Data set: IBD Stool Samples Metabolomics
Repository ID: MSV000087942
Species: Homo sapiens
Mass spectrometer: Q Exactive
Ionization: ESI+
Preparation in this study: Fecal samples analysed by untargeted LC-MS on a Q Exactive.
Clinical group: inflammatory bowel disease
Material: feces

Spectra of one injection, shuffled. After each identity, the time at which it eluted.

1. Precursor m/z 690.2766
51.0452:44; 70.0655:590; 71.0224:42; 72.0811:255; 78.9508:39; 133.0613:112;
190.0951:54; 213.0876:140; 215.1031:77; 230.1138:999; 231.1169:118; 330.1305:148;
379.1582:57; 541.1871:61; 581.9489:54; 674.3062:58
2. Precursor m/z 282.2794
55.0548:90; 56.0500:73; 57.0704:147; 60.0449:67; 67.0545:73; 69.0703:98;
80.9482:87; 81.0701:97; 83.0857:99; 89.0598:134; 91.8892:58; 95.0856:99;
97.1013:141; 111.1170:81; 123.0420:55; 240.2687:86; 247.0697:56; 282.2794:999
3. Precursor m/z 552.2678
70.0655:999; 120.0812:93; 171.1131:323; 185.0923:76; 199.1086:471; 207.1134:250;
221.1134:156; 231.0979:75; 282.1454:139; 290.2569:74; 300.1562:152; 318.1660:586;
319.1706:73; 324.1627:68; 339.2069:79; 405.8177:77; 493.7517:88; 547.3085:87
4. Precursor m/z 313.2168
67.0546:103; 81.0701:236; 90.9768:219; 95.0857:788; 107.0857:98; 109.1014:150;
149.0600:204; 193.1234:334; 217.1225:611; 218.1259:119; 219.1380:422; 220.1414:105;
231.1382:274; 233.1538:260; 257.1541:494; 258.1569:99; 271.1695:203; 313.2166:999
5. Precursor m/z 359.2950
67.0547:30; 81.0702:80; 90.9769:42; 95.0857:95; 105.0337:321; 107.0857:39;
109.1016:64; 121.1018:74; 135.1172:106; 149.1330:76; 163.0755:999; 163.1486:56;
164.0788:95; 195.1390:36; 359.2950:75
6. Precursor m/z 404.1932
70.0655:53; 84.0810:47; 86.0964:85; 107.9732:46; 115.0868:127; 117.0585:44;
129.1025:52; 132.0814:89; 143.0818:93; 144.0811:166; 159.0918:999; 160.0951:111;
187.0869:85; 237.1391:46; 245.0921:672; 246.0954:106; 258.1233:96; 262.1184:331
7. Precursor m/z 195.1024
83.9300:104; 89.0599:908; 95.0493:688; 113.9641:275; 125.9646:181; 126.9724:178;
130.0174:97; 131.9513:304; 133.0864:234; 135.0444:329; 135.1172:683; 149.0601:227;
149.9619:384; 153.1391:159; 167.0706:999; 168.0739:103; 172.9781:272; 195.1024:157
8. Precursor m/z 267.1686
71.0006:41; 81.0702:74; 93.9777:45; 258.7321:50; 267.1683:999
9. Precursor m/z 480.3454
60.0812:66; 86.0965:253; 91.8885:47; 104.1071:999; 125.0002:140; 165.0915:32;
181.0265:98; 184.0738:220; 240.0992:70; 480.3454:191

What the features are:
1 (690.2766): Ion C27H44N7O12S+, likely [M+H]+ of C27H43N7O12S; structure open. Eluted at 118 s.
Peak formulas, by exact mass: 70.0655 = C4H8N+; 72.0811 = C4H10N+; 133.0613 = C4H9N2O3+; 213.0876 = C9H13N2O4+; 215.1031 = C9H15N2O4+; 230.1138 = C9H16N3O4+
2 (282.2794): Composition C18H36NO+; not identified further. Confidence 1.00. Eluted at 288 s.
Peak formulas, by exact mass: 55.0548 = C4H7+; 56.0500 = C3H6N+; 57.0704 = C4H9+; 60.0449 = C2H6NO+; 67.0545 = C5H7+; 69.0703 = C5H9+; 81.0701 = C6H9+; 83.0857 = C6H11+; 95.0856 = C7H11+; 97.1013 = C7H13+; 111.1170 = C8H15+; 240.2687 = C16H34N+ loss of C2H2O; 282.2794 = C18H36NO+ (precursor)
3 (552.2678): Ion C25H38N5O9+, likely [M+H]+ of C25H37N5O9; structure open. Eluted at 135 s.
Peak formulas, by exact mass: 70.0655 = C4H8N+; 120.0812 = C8H10N+; 171.1131 = C8H15N2O2+; 185.0923 = C8H13N2O3+; 199.1086 = C9H15N2O3+; 207.1134 = C11H15N2O2+; 221.1134 = C8H17N2O5+; 231.0979 = C9H15N2O5+; 282.1454 = C13H20N3O4+; 300.1562 = C13H22N3O5+; 318.1660 = C13H24N3O6+; 339.2069 = C21H27N2O2+
Chance of each structure for C25H37N5O9 [M+H]+: CC(O)C(NC(=O)C(NC(=O)C1CCCN1C(=O)C(Cc1ccccc1)NC(=O)C(N)CO)C(C)O)C(=O)O (in silico): 20%; not listed: 80%
4 (313.2168): Composition C21H29O2+; not identified further. Eluted at 328 s.
Peak formulas, by exact mass: 67.0546 = C5H7+; 81.0701 = C6H9+; 95.0857 = C7H11+; 107.0857 = C8H11+; 109.1014 = C8H13+; 149.0600 = C9H9O2+; 193.1234 = C12H17O2+; 217.1225 = C14H17O2+ loss of C7H12; 219.1380 = C14H19O2+ loss of C7H10; 231.1382 = C15H19O2+ loss of C6H10; 233.1538 = C15H21O2+ loss of C6H8; 257.1541 = C17H21O2+ loss of C4H8; 271.1695 = C18H23O2+ loss of C3H6; 313.2166 = C21H29O2+ (precursor)
5 (359.2950): Composition C24H39O2+; not identified further. Eluted at 338 s.
Peak formulas, by exact mass: 81.0702 = C6H9+; 95.0857 = C7H11+; 105.0337 = C7H5O+; 109.1016 = C8H13+; 121.1018 = C9H13+; 135.1172 = C10H15+; 149.1330 = C11H17+; 163.0755 = C10H11O2+; 163.1486 = C12H19+; 359.2950 = C24H39O2+ (precursor)
6 (404.1932): Ion C19H26N5O5+, likely [M+H]+ of C19H25N5O5; structure open. Confidence 0.97. Eluted at 129 s.
Peak formulas, by exact mass: 70.0655 = C4H8N+; 84.0810 = C5H10N+; 86.0964 = C5H12N+; 115.0868 = C5H11N2O+; 129.1025 = C6H13N2O+; 132.0814 = C9H10N+; 143.0818 = C6H11N2O2+; 144.0811 = C10H10N+; 159.0918 = C10H11N2+; 187.0869 = C11H11N2O+; 237.1391 = C16H17N2+; 245.0921 = C13H13N2O3+; 258.1233 = C14H16N3O2+; 262.1184 = C13H16N3O3+
Chance of each structure for C19H25N5O5 [M+H]+: CC(N)C(=O)NC(C)C(=O)NC(Cc1c[nH]c2ccccc12)C(=O)NCC(=O)O (in silico): 22%; not listed: 78%
7 (195.1024): Ion C11H15O3+, likely [M+H]+ of C11H14O3; structure open. Confidence 0.96. Eluted at 293 s.
Peak formulas, by exact mass: 95.0493 = C6H7O+; 135.0444 = C8H7O2+ loss of C3H8O; 149.0601 = C9H9O2+ loss of C2H6O; 167.0706 = C9H11O3+ loss of C2H4; 195.1024 = C11H15O3+ (precursor)
Chance of each structure for C11H14O3 [M+H]+: Ethyl 4-ethoxybenzoate, CCOC(=O)c1ccc(OCC)cc1: 41%; not listed: 59%
8 (267.1686): Ion C12H24N2NaO3+, likely [M+Na]+ of C12H24N2O3; structure open. Class: Carboxylic acids and derivatives. This ion alone may not settle the call. Eluted at 153 s.
Peak formulas, by exact mass: 81.0702 = C6H9+; 267.1683 = C12H24N2NaO3+ (precursor)
9 (480.3454): Composition C24H51NO6P+; not identified further. Class: Glycerophospholipids. Eluted at 327 s.
Peak formulas, by exact mass: 60.0812 = C3H10N+; 86.0965 = C5H12N+; 104.1071 = C5H14NO+; 125.0002 = C2H6O4P+; 181.0265 = C5H10O5P+; 184.0738 = C5H15NO4P+; 240.0992 = C8H19NO5P+; 480.3454 = C24H51NO6P+ (precursor)
